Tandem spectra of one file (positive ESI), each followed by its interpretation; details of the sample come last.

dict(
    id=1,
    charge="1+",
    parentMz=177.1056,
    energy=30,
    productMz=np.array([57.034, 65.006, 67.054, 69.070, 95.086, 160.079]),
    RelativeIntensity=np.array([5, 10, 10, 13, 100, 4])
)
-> The ion is C7H17N2OS+. Another ion of the same compound would help confirm this. Eluted at 1.2 min.
Annotated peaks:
57.034 C3H5O+
65.006 CH5OS+
67.054 C5H7+
69.070 C5H9+
95.086 C7H11+ (loss of H6N2OS)
160.079 C7H14NOS+ (loss of NH3)

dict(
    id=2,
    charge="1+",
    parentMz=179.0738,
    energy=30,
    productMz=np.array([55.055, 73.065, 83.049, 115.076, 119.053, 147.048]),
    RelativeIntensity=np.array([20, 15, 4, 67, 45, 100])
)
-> Ion C7H15O3S+, likely [M+H]+ of C7H14O3S; structure open. Eluted at 1.2 min.
Annotated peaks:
55.055 C4H7+
73.065 C4H9O+
83.049 C5H7O+ (loss of C2H8O2S)
115.076 C6H11O2+ (loss of CH4OS)
119.053 C5H11OS+ (loss of C2H4O2)
147.048 C6H11O2S+ (loss of CH4O)
Chance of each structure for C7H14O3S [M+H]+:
methyl 5-methylsulfinylpentanoate, COC(=O)CCCCS(C)=O: 0.43
something else: 0.57

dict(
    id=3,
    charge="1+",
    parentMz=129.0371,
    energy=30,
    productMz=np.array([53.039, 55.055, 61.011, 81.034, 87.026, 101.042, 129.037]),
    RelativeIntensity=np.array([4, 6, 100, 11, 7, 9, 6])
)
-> The ion is C6H9OS+. Eluted at 1.2 min.
Annotated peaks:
53.039 C4H5+ (loss of C2H4OS)
55.055 C4H7+ (loss of C2H2OS)
61.011 C2H5S+ (loss of C4H4O)
81.034 C5H5O+ (loss of CH4S)
87.026 C4H7S+ (loss of C2H2O)
101.042 C5H9S+ (loss of CO)
129.037 precursor

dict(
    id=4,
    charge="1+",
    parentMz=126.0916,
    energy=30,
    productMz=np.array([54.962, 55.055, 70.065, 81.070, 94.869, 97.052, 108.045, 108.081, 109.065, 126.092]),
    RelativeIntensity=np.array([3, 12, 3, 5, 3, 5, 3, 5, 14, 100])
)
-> The ion is C7H12NO+. Eluted at 1.2 min.
Annotated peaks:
55.055 C4H7+ (loss of C3H5NO)
70.065 C4H8N+ (loss of C3H4O)
81.070 C6H9+ (loss of CH3NO)
108.081 C7H10N+ (loss of H2O)
109.065 C7H9O+ (loss of NH3)
126.092 precursor

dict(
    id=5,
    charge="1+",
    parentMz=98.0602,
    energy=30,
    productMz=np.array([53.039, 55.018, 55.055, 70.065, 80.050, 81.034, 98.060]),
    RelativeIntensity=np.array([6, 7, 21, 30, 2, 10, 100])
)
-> The ion is C5H8NO+. Possibly formed in the source. Eluted at 1.2 min.
Annotated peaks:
53.039 C4H5+ (loss of CH3NO)
55.018 C3H3O+ (loss of C2H5N)
55.055 C4H7+ (loss of HNCO)
70.065 C4H8N+ (loss of CO)
80.050 C5H6N+ (loss of H2O)
81.034 C5H5O+ (loss of NH3)
98.060 precursor

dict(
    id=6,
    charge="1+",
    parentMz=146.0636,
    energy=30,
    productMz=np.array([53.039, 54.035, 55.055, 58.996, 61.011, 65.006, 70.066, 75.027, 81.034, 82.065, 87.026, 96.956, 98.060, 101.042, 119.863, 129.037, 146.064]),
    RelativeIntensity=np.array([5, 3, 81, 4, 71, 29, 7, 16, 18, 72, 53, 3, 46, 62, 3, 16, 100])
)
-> The ion is C6H12NOS+. Likely class: Sulfoxides. Eluted at 1.2 min.
Annotated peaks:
53.039 C4H5+ (loss of C2H7NOS)
55.055 C4H7+ (loss of C2H5NOS)
58.996 C2H3S+ (loss of C4H9NO)
61.011 C2H5S+ (loss of C4H7NO)
65.006 CH5OS+ (loss of C5H7N)
70.066 C4H8N+ (loss of C2H4OS)
75.027 C3H7S+ (loss of C3H5NO)
81.034 C5H5O+ (loss of CH7NS)
82.065 C5H8N+ (loss of CH4OS)
87.026 C4H7S+ (loss of C2H5NO)
98.060 C5H8NO+ (loss of CH4S)
101.042 C5H9S+ (loss of CH3NO)
129.037 C6H9OS+ (loss of NH3)
146.064 precursor

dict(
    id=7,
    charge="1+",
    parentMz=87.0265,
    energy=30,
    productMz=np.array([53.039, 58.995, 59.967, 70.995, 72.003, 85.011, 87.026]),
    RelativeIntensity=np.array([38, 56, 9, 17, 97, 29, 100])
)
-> The ion is C4H7S+. Possibly formed in the source. Eluted at 1.2 min.
Annotated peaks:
53.039 C4H5+ (loss of H2S)
58.995 C2H3S+ (loss of C2H4)
70.995 C3H3S+ (loss of CH4)
87.026 precursor

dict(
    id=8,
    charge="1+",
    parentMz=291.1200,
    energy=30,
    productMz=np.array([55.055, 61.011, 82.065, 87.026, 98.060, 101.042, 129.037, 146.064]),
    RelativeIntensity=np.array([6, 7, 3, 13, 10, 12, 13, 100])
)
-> The ion is C12H23N2O2S2+. Eluted at 1.2 min.
Annotated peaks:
55.055 C4H7+
61.011 C2H5S+
87.026 C4H7S+
98.060 C5H8NO+
101.042 C5H9S+
129.037 C6H9OS+
146.064 C6H12NOS+

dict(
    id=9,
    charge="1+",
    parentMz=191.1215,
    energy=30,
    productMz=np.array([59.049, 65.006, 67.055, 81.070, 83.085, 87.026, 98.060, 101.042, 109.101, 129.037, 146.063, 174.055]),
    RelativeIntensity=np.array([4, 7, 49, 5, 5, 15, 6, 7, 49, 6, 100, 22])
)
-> The ion is C8H19N2OS+. Another ion of the same compound would help confirm this. Eluted at 1.2 min.
Annotated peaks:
59.049 C3H7O+
65.006 CH5OS+
67.055 C5H7+
81.070 C6H9+
83.085 C6H11+
87.026 C4H7S+
98.060 C5H8NO+ (loss of C3H11NS)
101.042 C5H9S+ (loss of C3H10N2O)
109.101 C8H13+ (loss of H6N2OS)
146.063 C6H12NOS+ (loss of C2H7N)

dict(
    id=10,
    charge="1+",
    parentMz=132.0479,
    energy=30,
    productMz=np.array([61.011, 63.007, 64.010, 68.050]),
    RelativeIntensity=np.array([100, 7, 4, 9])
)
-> The ion is C5H10NOS+. Eluted at 1.2 min.
Annotated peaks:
61.011 C2H5S+ (loss of C3H5NO)
68.050 C4H6N+ (loss of CH4OS)

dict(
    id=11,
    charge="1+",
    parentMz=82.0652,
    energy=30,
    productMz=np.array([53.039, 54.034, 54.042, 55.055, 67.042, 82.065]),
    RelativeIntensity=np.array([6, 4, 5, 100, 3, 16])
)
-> The ion is C5H8N+. Likely class: Organonitrogen compounds. Possibly formed in the source. Eluted at 1.2 min.
Annotated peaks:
53.039 C4H5+ (loss of CH3N)
55.055 C4H7+ (loss of HCN)
82.065 precursor

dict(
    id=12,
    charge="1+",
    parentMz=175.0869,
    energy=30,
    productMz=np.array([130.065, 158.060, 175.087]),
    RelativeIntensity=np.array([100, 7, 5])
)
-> Ion C10H11N2O+, likely [M+H]+ of C10H10N2O; structure open. Likely class: Indoles and derivatives. Eluted at 1.2 min.
Annotated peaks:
130.065 C9H8N+ (loss of CH3NO)
158.060 C10H8NO+ (loss of NH3)
175.087 precursor
Chance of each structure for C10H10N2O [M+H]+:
indole-3-acetamide, NC(=O)Cc1c[nH]c2ccccc12: 0.30
something else: 0.70

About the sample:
Source: Arabidopsis thaliana
MS platform: Thermo Q Exactive HF hybrid Orbitrap
Material: plant tissue
Method: HILIC amide, positive mode
Data set: Arabidopsis Nit1 knockout metabolomics
Repository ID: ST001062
